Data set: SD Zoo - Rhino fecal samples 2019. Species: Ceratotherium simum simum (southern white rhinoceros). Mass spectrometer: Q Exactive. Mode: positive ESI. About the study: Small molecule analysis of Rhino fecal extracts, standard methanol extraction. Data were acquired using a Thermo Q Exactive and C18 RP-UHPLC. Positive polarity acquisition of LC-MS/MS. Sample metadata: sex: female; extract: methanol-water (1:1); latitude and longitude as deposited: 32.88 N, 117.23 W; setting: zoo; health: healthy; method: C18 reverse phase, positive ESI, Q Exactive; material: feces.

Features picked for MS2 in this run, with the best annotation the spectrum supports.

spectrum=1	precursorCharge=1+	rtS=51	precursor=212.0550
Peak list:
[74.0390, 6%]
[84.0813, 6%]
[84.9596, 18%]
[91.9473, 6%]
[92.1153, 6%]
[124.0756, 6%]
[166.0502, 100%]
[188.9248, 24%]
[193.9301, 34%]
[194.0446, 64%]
C9H10NO5+; most likely C9H9NO5 as [M+H]+. No structure assigned. Confidence 0.98.
Chance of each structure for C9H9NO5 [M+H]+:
DIMBOA, COc1ccc2c(c1)OC(O)C(=O)N2O (35%)
4-(3,5-dihydroxy-2-pyridinyl)-4-oxobutanoic acid, O=C(O)CCC(=O)c1ncc(O)cc1O (4%)
O=C(O)CNc1cc(C(=O)O)ccc1O (in silico) (3%)
something else (58%)
Peak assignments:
124.0756 = C7H10NO+ (loss of C2O4)
166.0502 = C8H8NO3+ (loss of CH2O2)
194.0446 = C9H8NO4+ (loss of H2O)

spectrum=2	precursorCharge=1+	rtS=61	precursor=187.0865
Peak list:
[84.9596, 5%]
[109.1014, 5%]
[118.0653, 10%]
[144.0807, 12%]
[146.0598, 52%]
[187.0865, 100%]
The ion is C11H11N2O+. Confidence 1.00.
Peak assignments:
118.0653 = C8H8N+ (loss of C3H3NO)
144.0807 = C10H10N+ (loss of HNCO)
146.0598 = C9H8NO+ (loss of C2H3N)
187.0865 = C11H11N2O+ precursor

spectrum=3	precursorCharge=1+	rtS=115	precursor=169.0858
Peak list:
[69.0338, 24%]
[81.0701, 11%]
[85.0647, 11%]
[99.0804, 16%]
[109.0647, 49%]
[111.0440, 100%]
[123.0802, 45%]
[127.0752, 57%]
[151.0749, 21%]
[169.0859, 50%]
C9H13O3+; most likely C9H12O3 as [M+H]+. No structure assigned. Confidence 0.94.
Chance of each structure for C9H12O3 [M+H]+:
3-methyl-2-(3-oxobutyl)-2H-furan-5-one, CC(=O)CCC1OC(=O)C=C1C (40%)
3,5-dimethyl-5-(2-oxopropyl)furan-2-one, CC(=O)CC1(C)C=C(C)C(=O)O1 (10%)
CC(=O)CCC1=C(C)COC1=O (in silico) (5%)
something else (45%)
Peak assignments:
69.0338 = C4H5O+
81.0701 = C6H9+ (loss of C3H4O3)
85.0647 = C5H9O+ (loss of C4H4O2)
99.0804 = C6H11O+ (loss of C3H2O2)
109.0647 = C7H9O+ (loss of C2H4O2)
111.0440 = C6H7O2+ (loss of C3H6O)
123.0802 = C8H11O+ (loss of CH2O2)
127.0752 = C7H11O2+ (loss of C2H2O)
151.0749 = C9H11O2+ (loss of H2O)
169.0859 = C9H13O3+ precursor

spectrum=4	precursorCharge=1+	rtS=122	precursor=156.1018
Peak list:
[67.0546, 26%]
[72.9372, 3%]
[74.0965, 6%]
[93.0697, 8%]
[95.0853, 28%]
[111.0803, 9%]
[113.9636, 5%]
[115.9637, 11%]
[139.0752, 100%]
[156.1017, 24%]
The ion is C8H14NO2+. Confidence 0.99.
Peak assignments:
67.0546 = C5H7+ (loss of C3H7NO2)
74.0965 = C4H12N+ (loss of C4H2O2)
93.0697 = C7H9+ (loss of CH5NO2)
95.0853 = C7H11+ (loss of CH3NO2)
111.0803 = C7H11O+ (loss of CH3NO)
139.0752 = C8H11O2+ (loss of NH3)
156.1017 = C8H14NO2+ precursor

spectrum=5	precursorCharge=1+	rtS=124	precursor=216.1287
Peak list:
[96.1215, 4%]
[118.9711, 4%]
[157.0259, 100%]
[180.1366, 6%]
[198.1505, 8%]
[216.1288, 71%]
Unassigned.

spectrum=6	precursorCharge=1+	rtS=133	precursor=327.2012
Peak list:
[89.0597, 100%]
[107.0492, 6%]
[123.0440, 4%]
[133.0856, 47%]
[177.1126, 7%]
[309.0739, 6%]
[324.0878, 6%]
[M+H]+ of C14H30O8: heptaethylene glycol, OCCOCCOCCOCCOCCOCCOCCO. Confidence 0.96.
Chance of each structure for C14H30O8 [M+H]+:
heptaethylene glycol, OCCOCCOCCOCCOCCOCCOCCO (96%)
something else (4%)
Peak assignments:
89.0597 = C4H9O2+ (*CCOCCO)
107.0492 = C7H7O+
123.0440 = C7H7O2+
133.0856 = C6H13O3+ (*CCOCCOCCO)
177.1126 = C8H17O4+ (*CCOCCOCCOCCO)

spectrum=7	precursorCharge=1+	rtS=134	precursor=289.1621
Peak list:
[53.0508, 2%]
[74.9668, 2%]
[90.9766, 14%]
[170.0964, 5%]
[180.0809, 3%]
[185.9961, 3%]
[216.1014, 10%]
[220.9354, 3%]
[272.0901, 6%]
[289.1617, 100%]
No confident match or formula.

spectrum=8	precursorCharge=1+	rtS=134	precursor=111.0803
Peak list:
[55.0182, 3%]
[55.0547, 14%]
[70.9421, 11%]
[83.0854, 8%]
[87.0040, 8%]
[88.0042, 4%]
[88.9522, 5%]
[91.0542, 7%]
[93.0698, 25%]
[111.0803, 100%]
The ion is C7H11O+. Confidence 0.98.
Peak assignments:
55.0182 = C3H3O+ (loss of C4H8)
55.0547 = C4H7+ (loss of C3H4O)
83.0854 = C6H11+ (loss of CO)
93.0698 = C7H9+ (loss of H2O)
111.0803 = C7H11O+ precursor

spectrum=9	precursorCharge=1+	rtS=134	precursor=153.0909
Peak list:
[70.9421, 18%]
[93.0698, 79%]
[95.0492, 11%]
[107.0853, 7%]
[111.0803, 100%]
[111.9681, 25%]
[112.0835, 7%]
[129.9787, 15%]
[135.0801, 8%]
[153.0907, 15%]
The ion is C9H13O2+. Confidence 1.00.
Peak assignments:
93.0698 = C7H9+ (loss of C2H4O2)
95.0492 = C6H7O+ (loss of C3H6O)
107.0853 = C8H11+ (loss of CH2O2)
111.0803 = C7H11O+ (loss of C2H2O)
135.0801 = C9H11O+ (loss of H2O)
153.0907 = C9H13O2+ precursor

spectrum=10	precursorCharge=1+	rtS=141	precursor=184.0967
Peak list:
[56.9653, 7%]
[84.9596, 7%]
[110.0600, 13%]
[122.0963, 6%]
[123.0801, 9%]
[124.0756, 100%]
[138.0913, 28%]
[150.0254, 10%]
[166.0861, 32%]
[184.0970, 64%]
C9H14NO3+; most likely C9H13NO3 as [M+H]+. No structure assigned. Confidence 0.90.
Chance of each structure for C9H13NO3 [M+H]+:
CC1(C)OC(=O)C2C(=O)NCCC21 (7%)
O=C(O)CC12CCCN1C(=O)CC2 (in silico) (4%)
something else (89%)
Peak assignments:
110.0600 = C6H8NO+ (loss of C3H6O2)
122.0963 = C8H12N+ (loss of CH2O3)
123.0801 = C8H11O+ (loss of CH3NO2)
124.0756 = C7H10NO+ (loss of C2H4O2)
138.0913 = C8H12NO+ (loss of CH2O2)
166.0861 = C9H12NO2+ (loss of H2O)
184.0970 = C9H14NO3+ precursor

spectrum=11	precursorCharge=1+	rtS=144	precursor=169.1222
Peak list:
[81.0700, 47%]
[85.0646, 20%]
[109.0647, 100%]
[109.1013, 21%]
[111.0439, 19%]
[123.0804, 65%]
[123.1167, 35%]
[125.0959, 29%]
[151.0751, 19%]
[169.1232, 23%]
The ion is C10H17O2+. Confidence 1.00.
Peak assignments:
81.0700 = C6H9+ (loss of C4H8O2)
85.0646 = C5H9O+ (loss of C5H8O)
109.0647 = C7H9O+ (loss of C3H8O)
109.1013 = C8H13+ (loss of C2H4O2)
111.0439 = C6H7O2+ (loss of C4H10)
123.0804 = C8H11O+ (loss of C2H6O)
123.1167 = C9H15+ (loss of CH2O2)
125.0959 = C8H13O+ (loss of C2H4O)
169.1232 = C10H17O2+ precursor

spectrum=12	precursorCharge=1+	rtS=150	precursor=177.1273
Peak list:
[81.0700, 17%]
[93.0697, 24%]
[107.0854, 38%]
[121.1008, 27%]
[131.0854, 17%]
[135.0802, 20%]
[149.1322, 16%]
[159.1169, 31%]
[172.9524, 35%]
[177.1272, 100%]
The ion is C12H17O+. Confidence 1.00.
Peak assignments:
81.0700 = C6H9+ (loss of C6H8O)
93.0697 = C7H9+ (loss of C5H8O)
107.0854 = C8H11+ (loss of C4H6O)
121.1008 = C9H13+ (loss of C3H4O)
131.0854 = C10H11+ (loss of C2H6O)
135.0802 = C9H11O+ (loss of C3H6)
149.1322 = C11H17+ (loss of CO)
159.1169 = C12H15+ (loss of H2O)
177.1272 = C12H17O+ precursor
